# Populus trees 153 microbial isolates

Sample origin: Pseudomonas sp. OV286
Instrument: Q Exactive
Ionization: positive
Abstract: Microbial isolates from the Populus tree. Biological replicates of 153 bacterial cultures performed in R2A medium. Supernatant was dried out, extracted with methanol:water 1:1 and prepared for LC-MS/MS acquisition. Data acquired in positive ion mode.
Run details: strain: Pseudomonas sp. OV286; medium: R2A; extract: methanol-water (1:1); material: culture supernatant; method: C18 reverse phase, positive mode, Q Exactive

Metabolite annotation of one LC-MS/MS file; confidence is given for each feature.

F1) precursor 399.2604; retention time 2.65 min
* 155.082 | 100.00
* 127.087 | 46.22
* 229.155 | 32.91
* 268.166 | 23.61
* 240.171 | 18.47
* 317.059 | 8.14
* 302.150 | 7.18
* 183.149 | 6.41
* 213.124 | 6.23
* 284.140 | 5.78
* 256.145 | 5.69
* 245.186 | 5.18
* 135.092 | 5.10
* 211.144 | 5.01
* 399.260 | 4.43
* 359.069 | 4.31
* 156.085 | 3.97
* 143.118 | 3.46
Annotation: C19H35N4O5+; most likely C19H34N4O5 as [M+H]+. No structure assigned. Likely class: Polypeptides.
Peak formulas, by exact mass: 127.087: C6H11N2O+ | 135.092: C8H11N2+ | 155.082: C7H11N2O2+ | 183.149: C10H19N2O+ | 211.144: C11H19N2O2+ | 213.124: C10H17N2O3+ | 229.155: C11H21N2O3+ | 240.171: C12H22N3O2+ | 245.186: C12H25N2O3+ | 268.166: C13H22N3O3+ | 399.260: C19H35N4O5+ (precursor)

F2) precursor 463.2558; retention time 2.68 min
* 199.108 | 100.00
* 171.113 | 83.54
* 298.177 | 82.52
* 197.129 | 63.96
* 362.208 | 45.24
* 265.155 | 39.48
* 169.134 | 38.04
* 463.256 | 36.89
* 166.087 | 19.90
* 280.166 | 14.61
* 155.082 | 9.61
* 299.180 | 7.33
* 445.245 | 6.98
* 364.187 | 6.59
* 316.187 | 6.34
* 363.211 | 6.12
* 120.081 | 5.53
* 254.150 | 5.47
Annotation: C23H35N4O6+; most likely C23H34N4O6 as [M+H]+. No structure assigned. Likely class: Polypeptides.
Possible structures for C23H34N4O6 [M+H]+ (probability): CC(C)C(NC(=O)C1CCCN1C(=O)C(N)C(C)O)C(=O)NC(Cc1ccccc1)C(=O)O (in silico): 16% | not listed: 84%
Peak formulas, by exact mass: 155.082: C7H11N2O2+ | 166.087: C9H12NO2+ | 169.134: C9H17N2O+ | 171.113: C8H15N2O2+ | 197.129: C10H17N2O2+ | 199.108: C9H15N2O3+ | 254.150: C12H20N3O3+ | 265.155: C14H21N2O3+ | 280.166: C14H22N3O3+ | 298.177: C14H24N3O4+ | 316.187: C14H26N3O5+ | 362.208: C19H28N3O4+ | 364.187: C18H26N3O5+ (C5H9NO lost) | 445.245: C23H33N4O5+ (H2O lost) | 463.256: C23H35N4O6+ (precursor)

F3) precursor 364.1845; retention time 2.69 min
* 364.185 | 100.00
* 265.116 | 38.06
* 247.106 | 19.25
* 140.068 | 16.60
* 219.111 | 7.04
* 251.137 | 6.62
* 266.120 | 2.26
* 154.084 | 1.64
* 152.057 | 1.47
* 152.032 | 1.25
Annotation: C16H27N3NaO5+; most likely C16H27N3O5 as [M+Na]+. No structure assigned.
Peak formulas, by exact mass: 140.068: C5H11NNaO2+ | 154.084: C6H13NNaO2+ | 219.111: C10H16N2NaO2+ | 247.106: C11H16N2NaO3+ | 251.137: C11H20N2NaO3+ | 265.116: C11H18N2NaO4+ (C5H9NO lost) | 364.185: C16H27N3NaO5+ (precursor)

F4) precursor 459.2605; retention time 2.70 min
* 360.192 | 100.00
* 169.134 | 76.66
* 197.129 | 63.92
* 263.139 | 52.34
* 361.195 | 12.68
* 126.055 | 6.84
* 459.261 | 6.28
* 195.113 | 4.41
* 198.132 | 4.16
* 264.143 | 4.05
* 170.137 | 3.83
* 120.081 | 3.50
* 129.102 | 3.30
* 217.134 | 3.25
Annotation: C24H35N4O5+; most likely C24H34N4O5 as [M+H]+. No structure assigned. Likely class: Polypeptides.
Possible structures for C24H34N4O5 [M+H]+ (probability): CC(C)C(N)C(=O)N1CCCC1C(=O)N1CCCC1C(=O)NC(Cc1ccccc1)C(=O)O (in silico): 23% | not listed: 77%
Peak formulas, by exact mass: 126.055: C6H8NO2+ | 169.134: C9H17N2O+ | 195.113: C10H15N2O2+ | 197.129: C10H17N2O2+ | 263.139: C14H19N2O3+ | 360.192: C19H26N3O4+ (C5H9NO lost) | 459.261: C24H35N4O5+ (precursor)

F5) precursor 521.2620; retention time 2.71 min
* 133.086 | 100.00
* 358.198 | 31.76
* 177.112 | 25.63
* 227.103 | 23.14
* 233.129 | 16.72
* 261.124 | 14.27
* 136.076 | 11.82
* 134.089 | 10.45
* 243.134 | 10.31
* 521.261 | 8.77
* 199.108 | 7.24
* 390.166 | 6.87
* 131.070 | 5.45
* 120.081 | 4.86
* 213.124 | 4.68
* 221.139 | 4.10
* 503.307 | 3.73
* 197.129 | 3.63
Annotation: C25H37N4O8+; most likely C25H36N4O8 as [M+H]+. No structure assigned.
Peak formulas, by exact mass: 131.070: C6H11O3+ | 133.086: C6H13O3+ | 136.076: C8H10NO+ | 177.112: C8H17O4+ | 199.108: C9H15N2O3+ | 213.124: C10H17N2O3+ | 221.139: C10H21O5+ | 227.103: C10H15N2O4+ | 233.129: C13H17N2O2+ | 243.134: C11H19N2O4+ | 261.124: C14H17N2O3+ | 358.198: C16H28N3O6+ | 390.166: C19H24N3O6+ | 521.261: C25H37N4O8+ (precursor)

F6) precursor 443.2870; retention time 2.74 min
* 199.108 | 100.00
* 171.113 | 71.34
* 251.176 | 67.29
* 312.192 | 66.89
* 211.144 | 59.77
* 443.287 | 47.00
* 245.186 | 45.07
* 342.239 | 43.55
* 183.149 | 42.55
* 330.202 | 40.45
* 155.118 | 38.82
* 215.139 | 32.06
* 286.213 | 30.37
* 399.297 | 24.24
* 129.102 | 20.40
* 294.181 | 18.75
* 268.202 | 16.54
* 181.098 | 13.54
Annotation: C21H39N4O6+; most likely C21H38N4O6 as [M+H]+. No structure assigned.
Peak formulas, by exact mass: 155.118: C8H15N2O+ | 171.113: C8H15N2O2+ | 181.098: C9H13N2O2+ | 183.149: C10H19N2O+ | 199.108: C9H15N2O3+ | 211.144: C11H19N2O2+ | 215.139: C10H19N2O3+ | 245.186: C12H25N2O3+ | 251.176: C14H23N2O2+ | 268.202: C14H26N3O2+ | 286.213: C14H28N3O3+ | 294.181: C15H24N3O3+ | 312.192: C15H26N3O4+ | 330.202: C15H28N3O5+ | 342.239: C17H32N3O4+ | 399.297: C20H39N4O4+ (CO2 lost) | 443.287: C21H39N4O6+ (precursor)

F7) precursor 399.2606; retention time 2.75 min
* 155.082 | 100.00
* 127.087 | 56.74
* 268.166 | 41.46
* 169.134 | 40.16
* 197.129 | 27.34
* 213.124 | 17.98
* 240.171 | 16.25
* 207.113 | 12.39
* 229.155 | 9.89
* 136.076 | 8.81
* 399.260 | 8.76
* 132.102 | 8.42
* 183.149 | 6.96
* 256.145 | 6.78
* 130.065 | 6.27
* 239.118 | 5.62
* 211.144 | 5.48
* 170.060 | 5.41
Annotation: C19H35N4O5+; most likely C19H34N4O5 as [M+H]+. No structure assigned. Likely class: Polypeptides.
Peak formulas, by exact mass: 127.087: C6H11N2O+ | 130.065: C9H8N+ | 132.102: C6H14NO2+ | 136.076: C8H10NO+ | 155.082: C7H11N2O2+ | 169.134: C9H17N2O+ | 170.060: C11H8NO+ | 183.149: C10H19N2O+ | 197.129: C10H17N2O2+ | 207.113: C11H15N2O2+ | 211.144: C11H19N2O2+ | 213.124: C10H17N2O3+ | 229.155: C11H21N2O3+ | 240.171: C12H22N3O2+ | 268.166: C13H22N3O3+ | 399.260: C19H35N4O5+ (precursor)

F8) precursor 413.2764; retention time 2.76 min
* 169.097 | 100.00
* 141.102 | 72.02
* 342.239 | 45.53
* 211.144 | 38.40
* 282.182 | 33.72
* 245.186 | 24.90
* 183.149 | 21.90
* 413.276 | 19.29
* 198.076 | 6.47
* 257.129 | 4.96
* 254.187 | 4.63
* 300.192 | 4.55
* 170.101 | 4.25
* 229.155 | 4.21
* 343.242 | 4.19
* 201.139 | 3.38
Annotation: C20H37N4O5+; most likely C20H36N4O5 as [M+H]+. No structure assigned. Likely class: Polypeptides.
Peak formulas, by exact mass: 141.102: C7H13N2O+ | 169.097: C8H13N2O2+ | 183.149: C10H19N2O+ | 198.076: C9H12NO4+ | 211.144: C11H19N2O2+ | 229.155: C11H21N2O3+ | 245.186: C12H25N2O3+ | 254.187: C13H24N3O2+ | 282.182: C14H24N3O3+ | 300.192: C14H26N3O4+ | 342.239: C17H32N3O4+ (C3H5NO lost) | 413.276: C20H37N4O5+ (precursor)

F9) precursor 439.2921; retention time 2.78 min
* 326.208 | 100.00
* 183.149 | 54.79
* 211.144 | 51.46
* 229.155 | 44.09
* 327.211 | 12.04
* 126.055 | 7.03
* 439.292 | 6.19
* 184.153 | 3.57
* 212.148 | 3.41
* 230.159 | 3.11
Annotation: C22H39N4O5+; most likely C22H38N4O5 as [M+H]+. No structure assigned. Likely class: Polypeptides.
Possible structures for C22H38N4O5 [M+H]+ (probability): CC(C)CC(N)C(=O)N1CCCC1C(=O)N1CCCC1C(=O)NC(CC(C)C)C(=O)O: 9% | CCC(C)C(N)C(=O)N1CCCC1C(=O)N1CCCC1C(=O)NC(CC(C)C)C(=O)O (in silico): 7% | CCC(C)C(NC(=O)C1CCCN1C(=O)C1CCCN1C(=O)C(N)CC(C)C)C(=O)O (in silico): 4% | CCC(C)C(N)C(=O)N1CCCC1C(=O)N1CCCC1C(=O)NC(C(=O)O)C(C)CC (in silico): 4% | not listed: 76%
Peak formulas, by exact mass: 126.055: C6H8NO2+ | 183.149: C10H19N2O+ | 211.144: C11H19N2O2+ | 229.155: C11H21N2O3+ | 326.208: C16H28N3O4+ | 439.292: C22H39N4O5+ (precursor)

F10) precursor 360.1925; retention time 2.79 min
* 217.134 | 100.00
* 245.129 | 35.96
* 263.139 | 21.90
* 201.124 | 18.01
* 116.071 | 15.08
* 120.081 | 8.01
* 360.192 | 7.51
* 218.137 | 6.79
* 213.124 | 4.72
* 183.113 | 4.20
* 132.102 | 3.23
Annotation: C19H26N3O4+; most likely C19H25N3O4 as [M+H]+. No structure assigned. Likely class: Polypeptides.
Possible structures for C19H25N3O4 [M+H]+ (probability): Pro-Phe-Pro, O=C(NC(Cc1ccccc1)C(=O)N1CCCC1C(=O)O)C1CCCN1: 46% | Phe-Pro-Pro, NC(Cc1ccccc1)C(=O)N1CCCC1C(=O)N1CCCC1C(=O)O: 19% | not listed: 35%
Peak formulas, by exact mass: 116.071: C5H10NO2+ | 183.113: C9H15N2O2+ | 201.124: C9H17N2O3+ | 213.124: C10H17N2O3+ | 217.134: C13H17N2O+ | 245.129: C14H17N2O2+ | 263.139: C14H19N2O3+ (C5H7NO lost) | 360.192: C19H26N3O4+ (precursor)

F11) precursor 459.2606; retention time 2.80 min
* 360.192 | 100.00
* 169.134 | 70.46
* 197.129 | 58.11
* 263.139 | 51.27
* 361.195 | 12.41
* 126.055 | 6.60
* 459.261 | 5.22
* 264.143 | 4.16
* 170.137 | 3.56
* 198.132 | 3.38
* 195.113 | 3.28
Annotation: C24H35N4O5+; most likely C24H34N4O5 as [M+H]+. No structure assigned. Likely class: Polypeptides.
Possible structures for C24H34N4O5 [M+H]+ (probability): CC(C)C(N)C(=O)N1CCCC1C(=O)N1CCCC1C(=O)NC(Cc1ccccc1)C(=O)O (in silico): 23% | not listed: 77%
Peak formulas, by exact mass: 126.055: C6H8NO2+ | 169.134: C9H17N2O+ | 197.129: C10H17N2O2+ | 263.139: C14H19N2O3+ | 360.192: C19H26N3O4+ (C5H9NO lost) | 459.261: C24H35N4O5+ (precursor)

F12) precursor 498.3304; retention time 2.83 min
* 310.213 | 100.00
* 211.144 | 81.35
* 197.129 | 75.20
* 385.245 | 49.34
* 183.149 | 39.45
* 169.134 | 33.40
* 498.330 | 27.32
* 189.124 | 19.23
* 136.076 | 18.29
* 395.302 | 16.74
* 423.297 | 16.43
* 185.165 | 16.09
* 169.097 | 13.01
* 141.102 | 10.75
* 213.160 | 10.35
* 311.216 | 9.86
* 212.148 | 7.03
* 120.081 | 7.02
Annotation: C24H44N5O6+; most likely C24H43N5O6 as [M+H]+. No structure assigned. Likely class: Polypeptides.
Peak formulas, by exact mass: 136.076: C8H10NO+ | 141.102: C7H13N2O+ | 169.097: C8H13N2O2+ | 169.134: C9H17N2O+ | 183.149: C10H19N2O+ | 185.165: C10H21N2O+ | 189.124: C8H17N2O3+ | 197.129: C10H17N2O2+ | 211.144: C11H19N2O2+ | 213.160: C11H21N2O2+ | 310.213: C16H28N3O3+ | 385.245: C18H33N4O5+ | 395.302: C21H39N4O3+ | 423.297: C22H39N4O4+ (C2H5NO2 lost) | 498.330: C24H44N5O6+ (precursor)
